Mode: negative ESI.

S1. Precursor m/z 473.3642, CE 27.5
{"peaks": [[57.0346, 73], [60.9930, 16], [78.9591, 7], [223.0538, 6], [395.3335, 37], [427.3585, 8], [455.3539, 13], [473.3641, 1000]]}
Composition C30H49O4-; not identified further. Likely class: Prenol lipids. Estimated probability 1.00.
Annotated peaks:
  m/z 57.0346 C3H5O-
  m/z 60.9930 CHO3-
  m/z 395.3335 C28H43O- (loss of C2H6O3)
  m/z 427.3585 C29H47O2- (loss of CH2O2)
  m/z 455.3539 C30H47O3- (loss of H2O)
  m/z 473.3641 C30H49O4- (precursor)

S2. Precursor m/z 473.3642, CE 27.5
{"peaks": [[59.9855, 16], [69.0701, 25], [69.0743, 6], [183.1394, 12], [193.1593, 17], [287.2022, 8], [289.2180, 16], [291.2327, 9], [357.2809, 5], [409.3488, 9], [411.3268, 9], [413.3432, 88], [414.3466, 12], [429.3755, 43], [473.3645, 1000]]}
Composition C30H49O4-; not identified further. Estimated probability 0.99.
Annotated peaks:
  m/z 183.1394 C11H19O2-
  m/z 193.1593 C13H21O-
  m/z 287.2022 C19H27O2-
  m/z 289.2180 C19H29O2-
  m/z 291.2327 C19H31O2-
  m/z 357.2809 C24H37O2-
  m/z 409.3488 C29H45O- (loss of CH2O2 + H2O)
  m/z 411.3268 C28H43O2- (loss of C2H6O2)
  m/z 413.3432 C28H45O2- (loss of C2H4O2)
  m/z 429.3755 C29H49O2- (loss of CO2)
  m/z 473.3645 C30H49O4- (precursor)

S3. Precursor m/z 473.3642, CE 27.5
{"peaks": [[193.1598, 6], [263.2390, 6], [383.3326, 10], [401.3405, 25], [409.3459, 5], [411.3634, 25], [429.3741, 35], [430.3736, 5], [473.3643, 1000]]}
Composition C30H49O4-; not identified further. Estimated probability 0.95.
Annotated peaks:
  m/z 193.1598 C13H21O-
  m/z 263.2390 C18H31O-
  m/z 383.3326 C27H43O- (loss of C3H6O3)
  m/z 411.3634 C29H47O- (loss of CH2O3)
  m/z 429.3741 C29H49O2- (loss of CO2)
  m/z 473.3643 C30H49O4- (precursor)

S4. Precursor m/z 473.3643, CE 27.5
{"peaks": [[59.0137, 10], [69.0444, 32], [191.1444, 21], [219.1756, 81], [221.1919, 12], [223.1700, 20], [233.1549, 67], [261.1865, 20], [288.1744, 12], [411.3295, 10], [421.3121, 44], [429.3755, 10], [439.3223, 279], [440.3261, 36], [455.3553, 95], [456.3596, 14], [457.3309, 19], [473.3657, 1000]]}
Composition C30H49O4-; not identified further. Estimated probability 1.00.
Annotated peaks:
  m/z 191.1444 C13H19O-
  m/z 219.1756 C15H23O-
  m/z 221.1919 C15H25O-
  m/z 223.1700 C14H23O2-
  m/z 233.1549 C15H21O2-
  m/z 261.1865 C17H25O2-
  m/z 421.3121 C29H41O2- (loss of CH8O2)
  m/z 439.3223 C29H43O3- (loss of CH6O)
  m/z 455.3553 C30H47O3- (loss of H2O)
  m/z 473.3657 C30H49O4- (precursor)

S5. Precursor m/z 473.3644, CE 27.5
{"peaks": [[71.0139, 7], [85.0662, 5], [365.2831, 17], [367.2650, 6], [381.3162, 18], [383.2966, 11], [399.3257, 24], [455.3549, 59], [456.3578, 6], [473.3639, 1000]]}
Composition C30H49O4-; not identified further. Estimated probability 1.00.
Annotated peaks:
  m/z 71.0139 C3H3O2-
  m/z 85.0662 C5H9O-
  m/z 381.3162 C27H41O- (loss of C3H8O3)
  m/z 383.2966 C26H39O2- (loss of C4H10O2)
  m/z 455.3549 C30H47O3- (loss of H2O)
  m/z 473.3639 C30H49O4- (precursor)

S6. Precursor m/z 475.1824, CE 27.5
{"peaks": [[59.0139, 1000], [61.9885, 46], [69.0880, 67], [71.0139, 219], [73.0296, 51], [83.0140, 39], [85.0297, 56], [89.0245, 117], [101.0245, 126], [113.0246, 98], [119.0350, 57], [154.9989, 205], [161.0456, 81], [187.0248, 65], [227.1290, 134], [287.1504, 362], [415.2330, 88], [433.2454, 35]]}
Composition C21H31O12-; not identified further. Estimated probability 1.00.
Annotated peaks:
  m/z 59.0139 C2H3O2-
  m/z 71.0139 C3H3O2-
  m/z 73.0296 C3H5O2-
  m/z 85.0297 C4H5O2-
  m/z 89.0245 C3H5O3-
  m/z 101.0245 C4H5O3-
  m/z 113.0246 C5H5O3-
  m/z 119.0350 C4H7O4-
  m/z 161.0456 C6H9O5-
  m/z 187.0248 C7H7O6-
  m/z 227.1290 C12H19O4-
  m/z 287.1504 C14H23O6-

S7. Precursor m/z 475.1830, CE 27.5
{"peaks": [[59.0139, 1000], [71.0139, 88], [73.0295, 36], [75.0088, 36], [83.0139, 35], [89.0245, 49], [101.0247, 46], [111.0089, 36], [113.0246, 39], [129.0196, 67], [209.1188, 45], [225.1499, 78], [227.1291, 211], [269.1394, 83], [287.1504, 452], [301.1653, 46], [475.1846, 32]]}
Composition C21H31O12-; not identified further. Estimated probability 1.00.
Annotated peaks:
  m/z 59.0139 C2H3O2-
  m/z 71.0139 C3H3O2-
  m/z 89.0245 C3H5O3-
  m/z 101.0247 C4H5O3-
  m/z 129.0196 C5H5O4-
  m/z 209.1188 C12H17O3-
  m/z 225.1499 C13H21O3-
  m/z 227.1291 C12H19O4-
  m/z 269.1394 C14H21O5-
  m/z 287.1504 C14H23O6-
  m/z 475.1846 C21H31O12- (precursor)

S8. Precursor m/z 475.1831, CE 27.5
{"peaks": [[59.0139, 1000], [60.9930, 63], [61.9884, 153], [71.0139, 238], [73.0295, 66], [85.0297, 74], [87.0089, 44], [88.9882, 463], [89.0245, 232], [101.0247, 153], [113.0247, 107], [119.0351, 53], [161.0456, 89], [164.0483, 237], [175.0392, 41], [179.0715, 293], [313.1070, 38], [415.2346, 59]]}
Composition C21H31O12-; not identified further. Estimated probability 0.99.
Annotated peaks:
  m/z 59.0139 C2H3O2-
  m/z 60.9930 CHO3-
  m/z 71.0139 C3H3O2-
  m/z 73.0295 C3H5O2-
  m/z 85.0297 C4H5O2-
  m/z 87.0089 C3H3O3-
  m/z 88.9882 C2HO4-
  m/z 89.0245 C3H5O3-
  m/z 101.0247 C4H5O3-
  m/z 113.0247 C5H5O3-
  m/z 119.0351 C4H7O4-
  m/z 161.0456 C6H9O5-
  m/z 164.0483 C9H8O3-•
  m/z 179.0715 C10H11O3-

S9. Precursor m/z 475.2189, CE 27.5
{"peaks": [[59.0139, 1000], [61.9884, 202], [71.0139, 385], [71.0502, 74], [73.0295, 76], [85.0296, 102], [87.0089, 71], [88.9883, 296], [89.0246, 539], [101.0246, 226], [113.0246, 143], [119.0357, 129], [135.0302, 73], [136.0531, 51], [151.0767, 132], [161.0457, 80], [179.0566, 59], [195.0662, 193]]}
Composition C22H35O11-; not identified further. Estimated probability 1.00.
Annotated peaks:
  m/z 59.0139 C2H3O2-
  m/z 71.0139 C3H3O2-
  m/z 71.0502 C4H7O-
  m/z 73.0295 C3H5O2-
  m/z 85.0296 C4H5O2-
  m/z 87.0089 C3H3O3-
  m/z 88.9883 C2HO4-
  m/z 89.0246 C3H5O3-
  m/z 101.0246 C4H5O3-
  m/z 113.0246 C5H5O3-
  m/z 119.0357 C4H7O4-
  m/z 135.0302 C4H7O5-
  m/z 151.0767 C9H11O2-
  m/z 161.0457 C6H9O5-
  m/z 179.0566 C6H11O6-
  m/z 195.0662 C10H11O4-

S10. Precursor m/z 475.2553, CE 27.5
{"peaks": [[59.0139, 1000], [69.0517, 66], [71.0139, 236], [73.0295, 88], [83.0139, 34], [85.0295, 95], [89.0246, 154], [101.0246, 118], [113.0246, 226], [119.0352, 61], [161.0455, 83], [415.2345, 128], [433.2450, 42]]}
Composition C23H39O10-; not identified further. Estimated probability 0.99.
Annotated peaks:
  m/z 59.0139 C2H3O2-
  m/z 71.0139 C3H3O2-
  m/z 73.0295 C3H5O2-
  m/z 85.0295 C4H5O2-
  m/z 89.0246 C3H5O3-
  m/z 101.0246 C4H5O3-
  m/z 113.0246 C5H5O3-
  m/z 119.0352 C4H7O4-
  m/z 161.0455 C6H9O5-
  m/z 415.2345 C21H35O8- (loss of C2H4O2)
  m/z 433.2450 C21H37O9- (loss of C2H2O)

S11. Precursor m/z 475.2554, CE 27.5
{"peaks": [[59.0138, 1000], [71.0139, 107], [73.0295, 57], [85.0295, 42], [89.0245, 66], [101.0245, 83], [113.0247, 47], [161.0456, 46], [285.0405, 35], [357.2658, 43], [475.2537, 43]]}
Composition C23H39O10-; not identified further. Estimated probability 0.99.
Annotated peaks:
  m/z 59.0138 C2H3O2-
  m/z 71.0139 C3H3O2-
  m/z 73.0295 C3H5O2-
  m/z 85.0295 C4H5O2-
  m/z 89.0245 C3H5O3-
  m/z 101.0245 C4H5O3-
  m/z 113.0247 C5H5O3-
  m/z 161.0456 C6H9O5-
  m/z 357.2658 C20H37O5-
  m/z 475.2537 C23H39O10- (precursor)

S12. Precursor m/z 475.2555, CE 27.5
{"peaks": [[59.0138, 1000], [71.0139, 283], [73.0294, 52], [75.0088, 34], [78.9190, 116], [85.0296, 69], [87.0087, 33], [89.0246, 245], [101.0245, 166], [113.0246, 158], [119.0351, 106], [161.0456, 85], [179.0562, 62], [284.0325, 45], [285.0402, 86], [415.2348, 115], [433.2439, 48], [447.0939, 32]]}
Composition C23H39O10-; not identified further. Estimated probability 0.99.
Annotated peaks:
  m/z 59.0138 C2H3O2-
  m/z 71.0139 C3H3O2-
  m/z 73.0294 C3H5O2-
  m/z 85.0296 C4H5O2-
  m/z 89.0246 C3H5O3-
  m/z 101.0245 C4H5O3-
  m/z 113.0246 C5H5O3-
  m/z 119.0351 C4H7O4-
  m/z 161.0456 C6H9O5-
  m/z 179.0562 C6H11O6-
  m/z 415.2348 C21H35O8- (loss of C2H4O2)

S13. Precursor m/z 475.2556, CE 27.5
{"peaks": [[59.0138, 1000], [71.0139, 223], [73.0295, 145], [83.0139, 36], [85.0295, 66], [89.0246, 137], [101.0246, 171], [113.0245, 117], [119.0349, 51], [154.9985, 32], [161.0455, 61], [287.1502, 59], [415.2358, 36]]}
Composition C23H39O10-; not identified further. Estimated probability 0.99.
Annotated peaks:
  m/z 59.0138 C2H3O2-
  m/z 71.0139 C3H3O2-
  m/z 73.0295 C3H5O2-
  m/z 85.0295 C4H5O2-
  m/z 89.0246 C3H5O3-
  m/z 101.0246 C4H5O3-
  m/z 113.0245 C5H5O3-
  m/z 119.0349 C4H7O4-
  m/z 161.0455 C6H9O5-
  m/z 287.1502 C14H23O6-

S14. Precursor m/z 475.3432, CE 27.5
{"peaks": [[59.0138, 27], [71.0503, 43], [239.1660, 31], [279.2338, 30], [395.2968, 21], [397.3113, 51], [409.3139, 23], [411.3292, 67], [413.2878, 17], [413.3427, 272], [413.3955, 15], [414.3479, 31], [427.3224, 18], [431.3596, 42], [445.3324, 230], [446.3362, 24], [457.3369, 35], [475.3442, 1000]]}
Composition C29H47O5-; not identified further. Estimated probability 1.00.
Annotated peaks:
  m/z 59.0138 C2H3O2-
  m/z 71.0503 C4H7O-
  m/z 239.1660 C14H23O3-
  m/z 279.2338 C18H31O2-
  m/z 395.2968 C27H39O2- (loss of C2H8O3)
  m/z 397.3113 C27H41O2- (loss of C2H6O3)
  m/z 411.3292 C28H43O2- (loss of CH2O2 + H2O)
  m/z 413.3427 C28H45O2- (loss of CH2O3)
  m/z 427.3224 C28H43O3- (loss of CH4O2)
  m/z 445.3324 C28H45O4- (loss of CH2O)
  m/z 475.3442 C29H47O5- (precursor)

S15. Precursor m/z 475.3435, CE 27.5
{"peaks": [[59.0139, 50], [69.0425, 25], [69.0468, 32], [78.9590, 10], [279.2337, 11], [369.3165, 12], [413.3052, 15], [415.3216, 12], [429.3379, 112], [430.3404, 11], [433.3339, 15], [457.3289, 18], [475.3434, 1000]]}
Composition C29H47O5-; not identified further. Likely class: Steroids and steroid derivatives. Estimated probability 1.00.
Annotated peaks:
  m/z 59.0139 C2H3O2-
  m/z 279.2337 C18H31O2-
  m/z 369.3165 C26H41O-
  m/z 415.3216 C27H43O3- (loss of C2H4O2)
  m/z 429.3379 C28H45O3- (loss of CH2O2)
  m/z 433.3339 C27H45O4- (loss of C2H2O)
  m/z 475.3434 C29H47O5- (precursor)

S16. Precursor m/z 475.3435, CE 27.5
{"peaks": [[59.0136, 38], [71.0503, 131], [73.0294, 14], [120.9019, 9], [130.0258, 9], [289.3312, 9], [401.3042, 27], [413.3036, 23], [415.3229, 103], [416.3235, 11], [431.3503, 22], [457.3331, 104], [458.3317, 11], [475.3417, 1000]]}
Composition C29H47O5-; not identified further. Estimated probability 1.00.
Annotated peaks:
  m/z 59.0136 C2H3O2-
  m/z 71.0503 C4H7O-
  m/z 73.0294 C3H5O2-
  m/z 415.3229 C27H43O3- (loss of C2H4O2)
  m/z 457.3331 C29H45O4- (loss of H2O)
  m/z 475.3417 C29H47O5- (precursor)

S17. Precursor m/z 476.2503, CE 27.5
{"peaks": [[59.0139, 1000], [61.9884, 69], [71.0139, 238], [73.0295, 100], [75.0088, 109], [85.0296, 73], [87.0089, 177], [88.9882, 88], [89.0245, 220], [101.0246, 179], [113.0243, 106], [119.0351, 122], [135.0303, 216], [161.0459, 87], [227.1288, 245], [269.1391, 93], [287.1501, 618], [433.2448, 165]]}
Best ion formula, uncertain: C22H38NO10-. Estimated probability 0.85.
Annotated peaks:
  m/z 59.0139 C2H3O2-
  m/z 71.0139 C3H3O2-
  m/z 73.0295 C3H5O2-
  m/z 75.0088 C2H3O3-
  m/z 85.0296 C4H5O2-
  m/z 87.0089 C3H3O3-
  m/z 88.9882 C2HO4-
  m/z 89.0245 C3H5O3-
  m/z 101.0246 C4H5O3-
  m/z 113.0243 C5H5O3-
  m/z 119.0351 C4H7O4-
  m/z 135.0303 C4H7O5-
  m/z 161.0459 C6H9O5-
  m/z 227.1288 C12H19O4-
  m/z 269.1391 C14H21O5-
  m/z 287.1501 C14H23O6-
  m/z 433.2448 C21H37O9- (loss of HNCO)

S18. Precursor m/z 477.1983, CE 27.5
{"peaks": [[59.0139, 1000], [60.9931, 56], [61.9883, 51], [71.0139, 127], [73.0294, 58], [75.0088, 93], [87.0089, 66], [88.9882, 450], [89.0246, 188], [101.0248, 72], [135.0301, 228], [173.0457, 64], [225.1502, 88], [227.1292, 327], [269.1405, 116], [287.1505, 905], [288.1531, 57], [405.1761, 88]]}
Best ion formula, uncertain: C21H33O12-. Estimated probability 0.90.
Annotated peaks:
  m/z 59.0139 C2H3O2-
  m/z 60.9931 CHO3-
  m/z 71.0139 C3H3O2-
  m/z 73.0294 C3H5O2-
  m/z 75.0088 C2H3O3-
  m/z 87.0089 C3H3O3-
  m/z 88.9882 C2HO4-
  m/z 89.0246 C3H5O3-
  m/z 101.0248 C4H5O3-
  m/z 135.0301 C4H7O5-
  m/z 173.0457 C7H9O5-
  m/z 225.1502 C13H21O3-
  m/z 227.1292 C12H19O4-
  m/z 269.1405 C14H21O5-
  m/z 287.1505 C14H23O6-

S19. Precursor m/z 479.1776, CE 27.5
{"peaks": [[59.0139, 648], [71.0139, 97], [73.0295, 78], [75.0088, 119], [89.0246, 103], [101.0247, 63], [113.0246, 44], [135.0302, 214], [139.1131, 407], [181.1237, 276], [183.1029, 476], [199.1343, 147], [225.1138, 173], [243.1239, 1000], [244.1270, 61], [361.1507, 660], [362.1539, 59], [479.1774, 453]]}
Composition C20H31O13-; not identified further. Estimated probability 0.94.
Annotated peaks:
  m/z 59.0139 C2H3O2-
  m/z 71.0139 C3H3O2-
  m/z 73.0295 C3H5O2-
  m/z 75.0088 C2H3O3-
  m/z 89.0246 C3H5O3-
  m/z 101.0247 C4H5O3-
  m/z 113.0246 C5H5O3-
  m/z 135.0302 C4H7O5-
  m/z 139.1131 C9H15O-
  m/z 181.1237 C11H17O2-
  m/z 183.1029 C10H15O3-
  m/z 199.1343 C11H19O3-
  m/z 225.1138 C12H17O4-
  m/z 243.1239 C12H19O5-
  m/z 361.1507 C16H25O9-
  m/z 479.1774 C20H31O13- (precursor)

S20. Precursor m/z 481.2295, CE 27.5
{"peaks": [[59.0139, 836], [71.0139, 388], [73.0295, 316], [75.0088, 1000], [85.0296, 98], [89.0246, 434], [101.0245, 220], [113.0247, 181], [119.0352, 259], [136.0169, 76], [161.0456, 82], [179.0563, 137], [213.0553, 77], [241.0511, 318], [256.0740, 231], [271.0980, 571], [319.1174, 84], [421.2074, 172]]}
Composition C21H37O12-; not identified further. Estimated probability 0.97.
Annotated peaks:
  m/z 59.0139 C2H3O2-
  m/z 71.0139 C3H3O2-
  m/z 73.0295 C3H5O2-
  m/z 75.0088 C2H3O3-
  m/z 85.0296 C4H5O2-
  m/z 89.0246 C3H5O3-
  m/z 101.0245 C4H5O3-
  m/z 113.0247 C5H5O3-
  m/z 119.0352 C4H7O4-
  m/z 161.0456 C6H9O5-
  m/z 179.0563 C6H11O6-
  m/z 213.0553 C13H9O3-
  m/z 241.0511 C14H9O4-
  m/z 256.0740 C15H12O4-•

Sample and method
Source given for the study: Platycodon grandiflorus
Mass spectrometer: Q Exactive
Dataset: Reference metabolome of Platycodon grandiflorus, several tissues, redundant spectra removed
